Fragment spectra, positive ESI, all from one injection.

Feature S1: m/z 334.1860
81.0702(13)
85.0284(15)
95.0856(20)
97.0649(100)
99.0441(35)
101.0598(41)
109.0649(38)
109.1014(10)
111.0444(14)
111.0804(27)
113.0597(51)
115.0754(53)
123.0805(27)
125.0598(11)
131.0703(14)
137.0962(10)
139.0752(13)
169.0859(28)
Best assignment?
Likely formula C15H24O7 ([M+NH4]+, ion C15H28NO7+). Retention 6.2 min.
Annotated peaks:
m/z 81.0702 C6H9+
m/z 85.0284 C4H5O2+
m/z 95.0856 C7H11+
m/z 97.0649 C6H9O+
m/z 99.0441 C5H7O2+
m/z 101.0598 C5H9O2+
m/z 109.0649 C7H9O+
m/z 109.1014 C8H13+
m/z 111.0444 C6H7O2+
m/z 111.0804 C7H11O+
m/z 113.0597 C6H9O2+
m/z 115.0754 C6H11O2+
m/z 125.0598 C7H9O2+
m/z 131.0703 C6H11O3+
m/z 137.0962 C9H13O+
m/z 139.0752 C8H11O2+
m/z 169.0859 C9H13O3+

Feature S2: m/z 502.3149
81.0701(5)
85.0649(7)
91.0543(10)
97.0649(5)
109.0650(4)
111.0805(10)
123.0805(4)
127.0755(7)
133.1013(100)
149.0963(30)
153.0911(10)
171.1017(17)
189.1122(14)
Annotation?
[M+NH4]+ of C29H40O6; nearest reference CCCc1ccc(C2OC(C(O)CO)C3OC(c4ccc(CCC)cc4)OC(CCC)C3O2)cc1, or a close isomer. Belongs to Benzenoids > Benzene and substituted derivatives. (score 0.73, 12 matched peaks). Retention 6.0 min.
Annotated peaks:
m/z 85.0649 C5H9O+
m/z 91.0543 C7H7+
m/z 109.0650 C7H9O+
m/z 133.1013 C10H13+
m/z 149.0963 C10H13O+
m/z 153.0911 C9H13O2+
m/z 171.1017 C9H15O3+
m/z 189.1122 C9H17O4+

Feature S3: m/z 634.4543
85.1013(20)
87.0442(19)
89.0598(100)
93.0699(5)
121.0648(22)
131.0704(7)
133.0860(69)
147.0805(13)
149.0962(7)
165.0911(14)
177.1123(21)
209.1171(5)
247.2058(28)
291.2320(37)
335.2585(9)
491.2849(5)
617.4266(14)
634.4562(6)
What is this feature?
Putatively Nonoxynol-9 (C33H60O10, [M+NH4]+): CCCCCCCCCc1ccc(OCCOCCOCCOCCOCCOCCOCCOCCOCCO)cc1. Belongs to Phenol ethers. Retention 5.4 min.
Annotated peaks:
m/z 85.1013 C6H13+ (piece *CCCCCC)
m/z 87.0442 C4H7O2+
m/z 89.0598 C4H9O2+ (piece *CCOCCO)
m/z 93.0699 C7H9+
m/z 121.0648 C8H9O+
m/z 131.0704 C6H11O3+
m/z 133.0860 C6H13O3+ (piece *CCOCCOCCO)
m/z 147.0805 C10H11O+
m/z 149.0962 C10H13O+
m/z 165.0911 C10H13O2+
m/z 177.1123 C8H17O4+ (piece *CCOCCOCCOCCO)
m/z 209.1171 C12H17O3+
m/z 247.2058 C17H27O+ (piece *CCOc1ccc(CCCCCCCCC)cc1)
m/z 291.2320 C19H31O2+ (piece *CCOCCOc1ccc(CCCCCCCCC)cc1)
m/z 335.2585 C21H35O3+ (piece *CCOCCOCCOc1ccc(CCCCCCCCC)cc1)
m/z 491.2849 C24H43O10+ (piece *c1ccc(OCCOCCOCCOCCOCCOCCOCCOCCOCCO)cc1)
m/z 617.4266 C33H61O10+ loss of NH3
m/z 634.4562 precursor

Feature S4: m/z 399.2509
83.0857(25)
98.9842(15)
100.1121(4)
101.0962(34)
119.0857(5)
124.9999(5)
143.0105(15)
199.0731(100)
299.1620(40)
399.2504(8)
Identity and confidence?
Level 2: Tri(butoxyethyl)phosphate | C18H39O7P | [M+H]+ | CCCCOCCOP(=O)(OCCOCCCC)OCCOCCCC. Compound class: Organic acids and derivatives / Organic phosphoric acids and derivatives. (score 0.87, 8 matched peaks). Retention 5.3 min.
Annotated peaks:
m/z 83.0857 C6H11+
m/z 98.9842 H4O4P+
m/z 101.0962 C6H13O+ (piece *CCOCCCC)
m/z 124.9999 C2H6O4P+
m/z 143.0105 C2H8O5P+
m/z 199.0731 C6H16O5P+
m/z 299.1620 C12H28O6P+ (piece *OP(=O)(OCCOCCCC)OCCOCCCC)
m/z 399.2504 precursor

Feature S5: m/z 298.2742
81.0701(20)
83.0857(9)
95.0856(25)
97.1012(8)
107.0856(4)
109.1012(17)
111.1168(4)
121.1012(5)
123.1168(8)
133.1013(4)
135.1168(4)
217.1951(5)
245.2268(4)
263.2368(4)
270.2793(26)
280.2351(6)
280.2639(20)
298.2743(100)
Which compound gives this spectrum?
Composition C18H36NO2+; not identified further. Retention 5.4 min.
Annotated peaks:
m/z 81.0701 C6H9+
m/z 83.0857 C6H11+
m/z 95.0856 C7H11+
m/z 97.1012 C7H13+
m/z 107.0856 C8H11+
m/z 109.1012 C8H13+
m/z 111.1168 C8H15+
m/z 121.1012 C9H13+
m/z 123.1168 C9H15+
m/z 133.1013 C10H13+
m/z 135.1168 C10H15+
m/z 217.1951 C16H25+ loss of C2H11NO2
m/z 245.2268 C18H29+ loss of 2 H2O + NH3
m/z 263.2368 C18H31O+ loss of H2O + NH3
m/z 270.2793 C17H36NO+ loss of CO
m/z 280.2639 C18H34NO+ loss of H2O
m/z 298.2743 precursor

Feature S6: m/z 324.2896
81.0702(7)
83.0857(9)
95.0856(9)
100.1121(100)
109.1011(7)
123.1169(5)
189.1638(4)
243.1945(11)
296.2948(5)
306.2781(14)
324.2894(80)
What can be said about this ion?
Composition C20H38NO2+; not identified further. Retention 5.3 min.
Annotated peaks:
m/z 81.0702 C6H9+
m/z 83.0857 C6H11+
m/z 95.0856 C7H11+
m/z 100.1121 C6H14N+
m/z 109.1011 C8H13+
m/z 123.1169 C9H15+
m/z 296.2948 C19H38NO+ loss of CO
m/z 306.2781 C20H36NO+ loss of H2O
m/z 324.2894 precursor

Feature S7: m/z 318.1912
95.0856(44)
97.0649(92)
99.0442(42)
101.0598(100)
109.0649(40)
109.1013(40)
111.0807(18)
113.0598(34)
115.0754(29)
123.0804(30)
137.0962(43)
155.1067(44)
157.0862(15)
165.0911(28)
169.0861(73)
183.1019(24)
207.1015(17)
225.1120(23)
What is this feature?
Likely formula C15H24O6 ([M+NH4]+, ion C15H28NO6+). Retention 5.9 min.
Annotated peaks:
m/z 95.0856 C7H11+
m/z 97.0649 C6H9O+
m/z 99.0442 C5H7O2+
m/z 101.0598 C5H9O2+
m/z 109.0649 C7H9O+
m/z 109.1013 C8H13+
m/z 111.0807 C7H11O+
m/z 113.0598 C6H9O2+
m/z 115.0754 C6H11O2+
m/z 137.0962 C9H13O+
m/z 155.1067 C9H15O2+
m/z 157.0862 C8H13O3+
m/z 165.0911 C10H13O2+
m/z 169.0861 C9H13O3+
m/z 183.1019 C10H15O3+
m/z 207.1015 C12H15O3+
m/z 225.1120 C12H17O4+ loss of C3H11NO2

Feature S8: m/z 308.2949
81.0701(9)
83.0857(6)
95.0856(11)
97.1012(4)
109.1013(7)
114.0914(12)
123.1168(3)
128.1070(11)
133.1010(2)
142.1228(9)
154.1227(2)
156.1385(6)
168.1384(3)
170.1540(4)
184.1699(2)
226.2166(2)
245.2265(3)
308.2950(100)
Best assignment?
Likely formula C20H37NO ([M+H]+, ion C20H38NO+). Likely class: Fatty Acyls. Retention 5.4 min.
Annotated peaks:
m/z 81.0701 C6H9+
m/z 83.0857 C6H11+
m/z 95.0856 C7H11+
m/z 97.1012 C7H13+
m/z 109.1013 C8H13+
m/z 114.0914 C6H12NO+
m/z 123.1168 C9H15+
m/z 128.1070 C7H14NO+
m/z 133.1010 C10H13+
m/z 142.1228 C8H16NO+
m/z 154.1227 C9H16NO+
m/z 156.1385 C9H18NO+
m/z 168.1384 C10H18NO+
m/z 170.1540 C10H20NO+
m/z 184.1699 C11H22NO+
m/z 226.2166 C14H28NO+ loss of C6H10
m/z 245.2265 C18H29+ loss of C2H9NO
m/z 308.2950 precursor

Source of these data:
Organism: Marinobacter
Instrument: Q Exactive
Preparation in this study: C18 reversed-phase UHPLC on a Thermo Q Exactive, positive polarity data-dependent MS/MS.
Treatment: iron 3 mM
Project: Bacterial inhibitory zone exp 20190118
Keywords: bacteria
